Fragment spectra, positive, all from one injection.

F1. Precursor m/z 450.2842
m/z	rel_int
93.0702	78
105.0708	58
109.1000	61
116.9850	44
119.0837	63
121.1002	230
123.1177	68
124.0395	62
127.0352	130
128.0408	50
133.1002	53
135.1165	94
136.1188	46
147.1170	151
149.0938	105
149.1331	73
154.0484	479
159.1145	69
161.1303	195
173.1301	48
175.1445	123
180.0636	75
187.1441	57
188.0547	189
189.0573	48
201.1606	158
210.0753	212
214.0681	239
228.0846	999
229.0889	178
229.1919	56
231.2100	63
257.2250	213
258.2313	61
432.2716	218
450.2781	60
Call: Ion formula C25H40NO6+; adduct and structure open. Confidence 0.94. Retention 254 s.
Peak formulas, by exact mass: 93.0702 = C7H9+; 109.1000 = C8H13+; 121.1002 = C9H13+; 124.0395 = C6H6NO2+; 133.1002 = C10H13+; 135.1165 = C10H15+; 147.1170 = C11H15+; 154.0484 = C7H8NO3+; 180.0636 = C9H10NO3+; 188.0547 = C7H10NO5+; 210.0753 = C10H12NO4+; 228.0846 = C10H14NO5+; 231.2100 = C17H27+; 257.2250 = C19H29+; 432.2716 = C25H38NO5+ loss of H2O; 450.2781 = precursor

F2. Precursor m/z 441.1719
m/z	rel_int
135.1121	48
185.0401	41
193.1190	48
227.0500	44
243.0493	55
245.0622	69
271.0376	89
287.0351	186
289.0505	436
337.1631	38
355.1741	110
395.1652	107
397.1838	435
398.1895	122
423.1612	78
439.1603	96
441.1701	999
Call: Ion C19H30NaO10+, likely [M+Na]+ of C19H30O10; structure open. Confidence 0.97. Retention 233 s.
Peak formulas, by exact mass: 185.0401 = C6H10NaO5+; 193.1190 = C10H18NaO2+; 227.0500 = C8H12NaO6+; 243.0493 = C10H11O7+; 245.0622 = C8H14NaO7+; 287.0351 = C9H12NaO9+; 289.0505 = C9H14NaO9+; 337.1631 = C18H25O6+; 355.1741 = C18H27O7+ loss of CH3NaO3; 395.1652 = C18H28NaO8+ loss of CH2O2; 423.1612 = C19H28NaO9+ loss of H2O; 441.1701 = precursor
Chance of each structure for C19H30O10 [M+Na]+: CC(C)C1=CC(OC2OC(COC(=O)CC(=O)O)C(O)C(O)C2O)C(C)(O)CC1, p=17%; C=CC(C)(O)CCC=C(C)COC1OC(COC(=O)CC(=O)O)C(O)C(O)C1O (in silico), p=5%; something else, p=78%

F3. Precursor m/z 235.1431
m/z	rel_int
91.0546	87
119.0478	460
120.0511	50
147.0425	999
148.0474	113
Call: [M+H]+, C13H18N2O2, NCCCCNC(=O)C=Cc1ccc(O)cc1, Coumaroyl putrescin [level 2]. Class: Cinnamic acids and derivatives. Retention 45 s.
Peak formulas, by exact mass: 91.0546 = C7H7+ benzyl/tropylium; 119.0478 = C8H7O+; 147.0425 = C9H7O2+ coumaroyl acylium

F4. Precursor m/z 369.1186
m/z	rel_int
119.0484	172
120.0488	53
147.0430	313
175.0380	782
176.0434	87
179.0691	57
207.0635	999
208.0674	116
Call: Ion formula C17H21O9+; adduct and structure open. Class: Cinnamic acids and derivatives. Confidence 1.00. Retention 219 s.
Peak formulas, by exact mass: 119.0484 = C8H7O+; 147.0430 = C9H7O2+; 175.0380 = C10H7O3+; 179.0691 = C10H11O3+; 207.0635 = C11H11O4+

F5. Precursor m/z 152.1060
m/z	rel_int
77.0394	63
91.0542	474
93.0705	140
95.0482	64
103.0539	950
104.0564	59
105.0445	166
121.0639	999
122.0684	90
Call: Level 2: N-Methyltyramine | C9H13NO | [M+H]+ | CNCCc1ccc(O)cc1. Retention 22 s.
Peak formulas, by exact mass: 91.0542 = C7H7+ benzyl/tropylium; 95.0482 = C6H7O+ loss of C3H7N; 103.0539 = C8H7+ loss of CH7NO; 121.0639 = C8H9O+ loss of CH5N

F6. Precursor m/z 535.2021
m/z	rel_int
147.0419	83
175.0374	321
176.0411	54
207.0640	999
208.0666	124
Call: Ion formula C23H35O14+; adduct and structure open. Class: Fatty Acyls. Confidence 1.00. Retention 215 s.
Peak formulas, by exact mass: 175.0374 = C10H7O3+; 207.0640 = C11H11O4+

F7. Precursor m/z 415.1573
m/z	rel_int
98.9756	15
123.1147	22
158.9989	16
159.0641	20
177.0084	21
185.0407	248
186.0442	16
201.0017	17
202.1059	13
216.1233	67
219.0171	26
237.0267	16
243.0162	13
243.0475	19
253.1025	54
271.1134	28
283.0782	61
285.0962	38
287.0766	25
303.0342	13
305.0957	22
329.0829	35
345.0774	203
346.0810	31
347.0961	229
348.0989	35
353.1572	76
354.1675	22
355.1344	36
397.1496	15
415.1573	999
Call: Ion C17H28NaO10+, likely [M+Na]+ of C17H28O10; structure open. Confidence 0.95. Retention 204 s.
Peak formulas, by exact mass: 159.0641 = C7H11O4+; 185.0407 = C6H10NaO5+; 201.0017 = C7H5O7+; 253.1025 = C11H18NaO5+; 271.1134 = C11H20NaO6+; 283.0782 = C11H16NaO7+; 285.0962 = C13H17O7+; 345.0774 = C12H18NaO10+ loss of C5H10; 353.1572 = C16H26NaO7+ loss of CH2O3; 355.1344 = C15H24NaO8+ loss of C2H4O2; 415.1573 = precursor
Chance of each structure for C17H28O10 [M+Na]+: C=CC(C)(C)OC1OC(COC(=O)CC(C)(O)CC(=O)O)C(O)C(O)C1O (in silico), p=14%; CC(C)=CCOC1OC(COC(=O)CC(C)(O)CC(=O)O)C(O)C(O)C1O (in silico), p=3%; something else, p=83%

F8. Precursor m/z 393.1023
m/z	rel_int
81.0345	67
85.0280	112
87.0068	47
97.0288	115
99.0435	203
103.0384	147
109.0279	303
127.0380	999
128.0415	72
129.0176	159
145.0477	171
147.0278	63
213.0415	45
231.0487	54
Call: Ion formula C15H21O12+; adduct and structure open. Confidence 0.98. Retention 225 s.
Peak formulas, by exact mass: 85.0280 = C4H5O2+; 87.0068 = C3H3O3+; 97.0288 = C5H5O2+; 99.0435 = C5H7O2+; 103.0384 = C4H7O3+; 109.0279 = C6H5O2+; 127.0380 = C6H7O3+; 129.0176 = C5H5O4+; 147.0278 = C5H7O5+; 231.0487 = C9H11O7+

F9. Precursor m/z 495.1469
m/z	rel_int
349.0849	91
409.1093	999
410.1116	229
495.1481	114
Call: Ion C21H28NaO12+, likely [M+Na]+ of C21H28O12; structure open. Confidence 0.98. Retention 249 s.
Chance of each structure for C21H28O12 [M+Na]+: COc1cc(C=CC(=O)OCC2OC(OC(C)(C)C(=O)O)C(O)C(O)C2O)cc(OC)c1O, p=50%; something else, p=50%

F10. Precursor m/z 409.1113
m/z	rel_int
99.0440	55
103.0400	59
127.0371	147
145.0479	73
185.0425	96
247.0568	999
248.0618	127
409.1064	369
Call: Ion C17H22NaO10+, likely [M+Na]+ of C17H22O10; structure open. Confidence 0.92. Retention 191 s.
Peak formulas, by exact mass: 99.0440 = C5H7O2+; 145.0479 = C6H9O4+; 185.0425 = C8H9O5+; 247.0568 = C11H12NaO5+; 409.1064 = precursor

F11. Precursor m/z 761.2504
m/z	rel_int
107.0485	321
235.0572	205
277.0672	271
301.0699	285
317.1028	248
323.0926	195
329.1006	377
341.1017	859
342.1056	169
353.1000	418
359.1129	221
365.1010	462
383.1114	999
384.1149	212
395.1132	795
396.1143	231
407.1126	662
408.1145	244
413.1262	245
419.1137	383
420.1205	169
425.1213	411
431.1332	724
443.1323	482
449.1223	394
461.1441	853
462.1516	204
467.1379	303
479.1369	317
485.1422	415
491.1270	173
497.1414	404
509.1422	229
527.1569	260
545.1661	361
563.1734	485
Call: Ion C33H45O20+, likely [M+H]+ of C33H44O20; structure open. Confidence 0.93. Retention 216 s.
Peak formulas, by exact mass: 107.0485 = C7H7O+; 301.0699 = C16H13O6+; 329.1006 = C18H17O6+; 341.1017 = C19H17O6+; 353.1000 = C20H17O6+; 365.1010 = C21H17O6+; 383.1114 = C21H19O7+; 407.1126 = C23H19O7+; 413.1262 = C15H25O13+; 419.1137 = C17H23O12+; 431.1332 = C22H23O9+; 443.1323 = C23H23O9+; 461.1441 = C23H25O10+; 462.1516 = C23H26O10+•; 467.1379 = C18H27O14+; 479.1369 = C19H27O14+; 527.1569 = C20H31O16+; 545.1661 = C20H33O17+; 563.1734 = C27H31O13+

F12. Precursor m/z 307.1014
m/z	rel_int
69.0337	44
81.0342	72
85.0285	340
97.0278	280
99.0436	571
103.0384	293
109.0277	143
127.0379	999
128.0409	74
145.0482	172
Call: Ion formula C12H19O9+; adduct and structure open. Confidence 1.00. Retention 203 s.
Peak formulas, by exact mass: 69.0337 = C4H5O+; 85.0285 = C4H5O2+; 97.0278 = C5H5O2+; 99.0436 = C5H7O2+; 103.0384 = C4H7O3+; 109.0277 = C6H5O2+; 127.0379 = C6H7O3+; 145.0482 = C6H9O4+

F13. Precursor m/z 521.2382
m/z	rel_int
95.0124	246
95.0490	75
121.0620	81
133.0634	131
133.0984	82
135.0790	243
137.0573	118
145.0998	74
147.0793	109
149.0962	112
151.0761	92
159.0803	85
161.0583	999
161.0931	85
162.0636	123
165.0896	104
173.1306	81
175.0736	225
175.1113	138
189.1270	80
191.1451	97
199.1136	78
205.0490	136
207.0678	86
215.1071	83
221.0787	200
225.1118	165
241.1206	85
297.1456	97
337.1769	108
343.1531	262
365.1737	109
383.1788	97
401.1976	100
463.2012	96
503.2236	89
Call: Ion C27H37O10+, likely [M+H]+ of C27H36O10; structure open. Confidence 0.94. Retention 241 s.
Peak formulas, by exact mass: 95.0124 = C5H3O2+; 95.0490 = C6H7O+; 133.0634 = C9H9O+; 135.0790 = C9H11O+; 145.0998 = C11H13+; 147.0793 = C10H11O+; 149.0962 = C10H13O+; 159.0803 = C11H11O+; 161.0583 = C10H9O2+; 165.0896 = C10H13O2+; 173.1306 = C13H17+; 175.0736 = C11H11O2+; 175.1113 = C12H15O+; 189.1270 = C13H17O+; 205.0490 = C11H9O4+; 221.0787 = C12H13O4+; 225.1118 = C12H17O4+; 241.1206 = C16H17O2+; 297.1456 = C19H21O3+; 337.1769 = C22H25O3+; 343.1531 = C20H23O5+; 503.2236 = C27H35O9+ loss of H2O

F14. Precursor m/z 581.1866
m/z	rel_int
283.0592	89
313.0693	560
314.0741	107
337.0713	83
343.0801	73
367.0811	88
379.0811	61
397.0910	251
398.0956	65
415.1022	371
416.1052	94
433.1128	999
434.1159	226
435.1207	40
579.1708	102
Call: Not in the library, but it fragments like Vitexin-2''-O-rhamnoside (CC1OC(OC2C(c3c(O)cc(O)c4c(=O)cc(-c5ccc(O)cc5)oc34)OC(CO)C(O)C2O)C(O)C(O)C1O) offset by +2.0157 = +H2. 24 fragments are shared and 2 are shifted. Formula C27H32O14, [M+H]+. The link is tentative. Retention 220 s.
Peak formulas, by exact mass: 283.0592 = C16H11O5+; 313.0693 = C17H13O6+; 343.0801 = C18H15O7+; 415.1022 = C21H19O9+; 433.1128 = C21H21O10+

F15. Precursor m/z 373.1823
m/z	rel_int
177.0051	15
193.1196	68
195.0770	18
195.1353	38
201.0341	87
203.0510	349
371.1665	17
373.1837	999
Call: Ion C16H30NaO8+, likely [M+Na]+ of C16H30O8; structure open. Class: Fatty Acyls. Confidence 0.99. Retention 161 s.
Peak formulas, by exact mass: 193.1196 = C10H18NaO2+; 195.1353 = C10H20NaO2+; 203.0510 = C6H12NaO6+; 373.1837 = precursor

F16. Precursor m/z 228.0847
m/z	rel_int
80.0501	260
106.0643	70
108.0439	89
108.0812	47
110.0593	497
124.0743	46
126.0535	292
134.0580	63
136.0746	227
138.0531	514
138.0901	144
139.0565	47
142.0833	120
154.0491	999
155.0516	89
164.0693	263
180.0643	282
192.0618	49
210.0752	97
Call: Ion formula C10H14NO5+; adduct and structure open. Confidence 0.99. Retention 21 s.
Peak formulas, by exact mass: 106.0643 = C7H8N+; 108.0439 = C6H6NO+; 108.0812 = C7H10N+; 110.0593 = C6H8NO+; 124.0743 = C7H10NO+; 126.0535 = C6H8NO2+; 136.0746 = C8H10NO+ loss of C2H4O4; 138.0901 = C8H12NO+ loss of C2H2O4; 154.0491 = C7H8NO3+ loss of C3H6O2; 164.0693 = C9H10NO2+ loss of CH2O2 + H2O; 180.0643 = C9H10NO3+ loss of CH4O2; 210.0752 = C10H12NO4+ loss of H2O

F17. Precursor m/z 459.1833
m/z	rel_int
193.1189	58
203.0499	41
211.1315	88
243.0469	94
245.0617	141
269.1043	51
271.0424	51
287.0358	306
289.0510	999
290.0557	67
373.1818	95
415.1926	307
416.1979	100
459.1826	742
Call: Ion C19H32NaO11+, likely [M+Na]+ of C19H32O11; structure open. Confidence 0.96. Retention 200 s.
Peak formulas, by exact mass: 193.1189 = C10H18NaO2+; 211.1315 = C12H19O3+; 243.0469 = C8H12NaO7+; 245.0617 = C8H14NaO7+; 271.0424 = C9H12NaO8+; 287.0358 = C9H12NaO9+; 289.0510 = C9H14NaO9+; 373.1818 = C16H30NaO8+ loss of C3H2O3; 415.1926 = C18H32NaO9+ loss of CO2; 459.1826 = precursor

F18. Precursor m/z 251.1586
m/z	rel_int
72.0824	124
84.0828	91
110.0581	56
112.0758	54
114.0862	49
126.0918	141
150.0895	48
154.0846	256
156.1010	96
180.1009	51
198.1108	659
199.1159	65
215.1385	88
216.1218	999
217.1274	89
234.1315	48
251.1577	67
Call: Ion C10H23N2O5+, likely [M+H]+ of C10H22N2O5; structure open. Class: Organooxygen compounds. Confidence 0.99. Retention 12 s.
Peak formulas, by exact mass: 112.0758 = C6H10NO+; 154.0846 = C8H12NO2+ loss of C2H11NO3; 156.1010 = C8H14NO2+ loss of C2H9NO3; 180.1009 = C10H14NO2+ loss of H9NO3; 198.1108 = C10H16NO3+ loss of 2 H2O + NH3; 215.1385 = C10H19N2O3+ loss of 2 H2O; 216.1218 = C10H18NO4+ loss of H2O + NH3; 234.1315 = C10H20NO5+ loss of NH3; 251.1577 = precursor
Chance of each structure for C10H22N2O5 [M+H]+: NCCCCNCC(=O)C(O)C(O)C(O)CO (in silico), p=10%; NCCCCNCC1(O)OCC(O)C(O)C1O (in silico), p=6%; NCCCCNC(C=O)C(O)C(O)C(O)CO (in silico), p=4%; something else, p=80%

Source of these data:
Source given for the study: food metagenome
MS platform: maXis
Food category: food_source_plant
Method: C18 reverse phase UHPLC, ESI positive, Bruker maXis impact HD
Material: Kumquat_peel
Extract: ethanol-water (19:1)
Setting: solid material, frozen
Dataset: GFOP - Food - Beverage - Data set 1
Tags: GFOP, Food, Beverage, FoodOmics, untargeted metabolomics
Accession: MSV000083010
